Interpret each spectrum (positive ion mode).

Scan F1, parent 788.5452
[184.077, 100 = C12H10NO+; 95.092, 41; 603.536, 38 = C39H71O4+; 125.004, 27; 81.077, 24; 605.555, 19 = C39H73O4+; 83.093, 15; 341.308, 13 = C21H41O3+; 88.044, 13; 93.076, 11; 79.064, 9; 352.287, 9 = C21H38NO3+; 91.061, 8; 86.103, 8; 185.079, 8; 606.556, 7; 155.016, 7; 121.107, 6; 111.119, 6; 350.262, 6; 604.571, 6 = C39H74NO3+; 337.282, 5; 173.026, 5; 263.244, 5; 85.109, 5; 97.106, 5; 265.252, 5 = C18H33O+; 267.265, 4; 607.555, 4; 306.284, 4; 340.311, 4; 621.227, 4]
Assignment: Lipid: PS 36:2 (C42H78NO10P, [M+H]+). Only the total of carbons and double bonds is known. Retention 4.3 min.

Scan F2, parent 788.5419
[184.077, 100 = C12H10NO+; 603.540, 44 = C39H71O4+; 605.547, 36; 125.006, 26; 95.092, 26; 81.078, 24; 86.103, 22; 135.121, 19; 604.534, 18 = C38H70NO4+; 97.108, 17; 606.551, 14; 354.303, 13 = C21H40NO3+; 109.107, 13; 83.092, 12; 339.288, 10 = C21H39O3+; 79.060, 10; 121.106, 10; 91.060, 8; 107.090, 8; 98.992, 7; 93.077, 7; 607.551, 7; 133.102, 7 = C10H13+; 155.010, 6; 185.080, 6; 94.080, 6; 142.053, 6; 341.308, 6 = C21H41O3+; 186.081, 5; 352.286, 5 = C21H38NO3+; 127.011, 5; 147.077, 5; 456.119, 5; 88.045, 5; 313.276, 5 = C19H37O3+; 353.283, 4]
Assignment: PS 36:2, C42H78NO10P, [M+H]+; phosphatidylserine by its class-specific fragments. Only the total of carbons and double bonds is known. Retention 4.5 min.

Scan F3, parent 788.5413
[184.078, 100 = C12H10NO+; 603.537, 59 = C39H71O4+; 604.538, 43; 605.552, 43 = C39H73O4+; 81.077, 36; 606.563, 32; 95.092, 27; 83.093, 23; 86.104, 22; 123.122, 18; 350.271, 17 = C21H36NO3+; 88.047, 17; 137.134, 15 = C10H17+; 785.501, 15; 788.534, 15; 109.107, 14; 98.989, 13; 155.017, 12; 177.170, 11; 352.295, 10; 153.136, 10; 91.063, 9; 341.304, 9 = C21H41O3+; 337.282, 9; 120.976, 8; 267.273, 8; 785.984, 8; 107.093, 8; 601.497, 7 = C35H70O5P+; 93.076, 7; 786.593, 7; 208.002, 7 = C5H7NO6P+; 763.013, 7; 339.292, 6 = C21H39O3+; 599.495, 6; 98.110, 6]
Assignment: PS 36:2, C42H78NO10P, [M+H]+; phosphatidylserine by its class-specific fragments. Retention 6.4 min.

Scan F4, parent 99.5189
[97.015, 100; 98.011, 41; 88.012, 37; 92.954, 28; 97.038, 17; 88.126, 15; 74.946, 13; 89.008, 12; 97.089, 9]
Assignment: Unknown. Retention 4.4 min.

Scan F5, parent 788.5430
[184.078, 100; 605.551, 47 = C39H73O4+; 603.533, 46; 95.091, 31; 86.104, 27; 125.005, 27; 81.075, 25; 83.090, 21; 341.303, 18; 85.108, 17; 352.280, 16; 606.549, 15 = C38H72NO4+; 98.990, 14; 97.105, 14; 121.105, 14; 604.540, 12; 339.294, 11; 109.106, 10; 155.014, 10; 88.046, 9; 123.120, 8; 265.256, 8 = C18H33O+; 93.076, 8; 185.082, 7; 107.091, 7; 266.250, 6 = C17H32NO+; 267.272, 6 = C18H35O+; 165.164, 6 = C12H21+; 184.016, 6 = C7H7NO3P+; 173.023, 6; 421.272, 6; 133.105, 5; 603.428, 5 = C29H64O10P+; 395.322, 5; 449.204, 5; 249.263, 5]
Assignment: Lipid: PS 36:2 (C42H78NO10P, [M+H]+). Retention 4.4 min.

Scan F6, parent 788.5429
[184.077, 100 = C12H10NO+; 603.531, 42; 605.550, 25; 86.103, 24; 95.092, 21; 81.075, 12; 79.062, 12; 83.093, 11; 125.006, 10; 109.107, 10; 606.551, 9; 604.537, 9; 339.292, 8 = C21H39O3+; 135.124, 6; 91.061, 6; 155.017, 6; 97.108, 6; 107.092, 6; 185.082, 5; 263.240, 5 = C18H31O+; 85.111, 5; 350.270, 5 = C21H36NO3+; 121.109, 5; 306.285, 4; 117.001, 4; 466.146, 4]
Assignment: Fragments are those of a phosphatidylserine. Mass fits PS 36:2, C42H78NO10P, as [M+H]+. Retention 4.3 min.

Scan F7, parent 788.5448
[184.076, 100; 605.548, 48; 603.535, 45 = C39H71O4+; 95.091, 25; 81.076, 21; 125.005, 19; 86.104, 18; 83.092, 17; 135.124, 15; 93.076, 15; 604.535, 14 = C38H70NO4+; 88.046, 11; 121.107, 10; 341.303, 9; 85.106, 8; 185.077, 8; 97.106, 7; 107.092, 7; 109.107, 7; 123.121, 7; 606.571, 7; 79.064, 6; 245.229, 6 = C18H29+; 82.080, 6; 117.000, 6; 154.946, 6; 186.083, 6; 352.282, 6; 643.361, 6; 106.057, 6; 120.971, 5; 172.955, 5; 174.221, 5; 208.176, 5; 474.330, 5; 98.991, 5]
Assignment: Level 3: PS 36:2 | C42H78NO10P | [M+H]+. Retention 4.0 min.

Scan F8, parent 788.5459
[184.078, 100 = C12H10NO+; 603.540, 31 = C39H71O4+; 95.093, 24; 81.078, 15; 605.559, 14; 125.005, 13; 606.561, 12; 86.103, 10; 79.060, 9; 97.107, 9; 85.109, 9; 604.544, 8; 83.093, 7; 98.991, 6; 135.118, 5 = C10H15+; 265.256, 5 = C18H33O+; 91.063, 4; 350.263, 4; 149.137, 4]
Assignment: PS 36:2, C42H78NO10P, [M+H]+; phosphatidylserine by its class-specific fragments. Only the total of carbons and double bonds is known. Retention 4.5 min.

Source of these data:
Acquired on: impact
Sample metadata: method: organic extract, LC-MS positive; run type: blank
Data set: Leishmania major ear infection Apr 2017
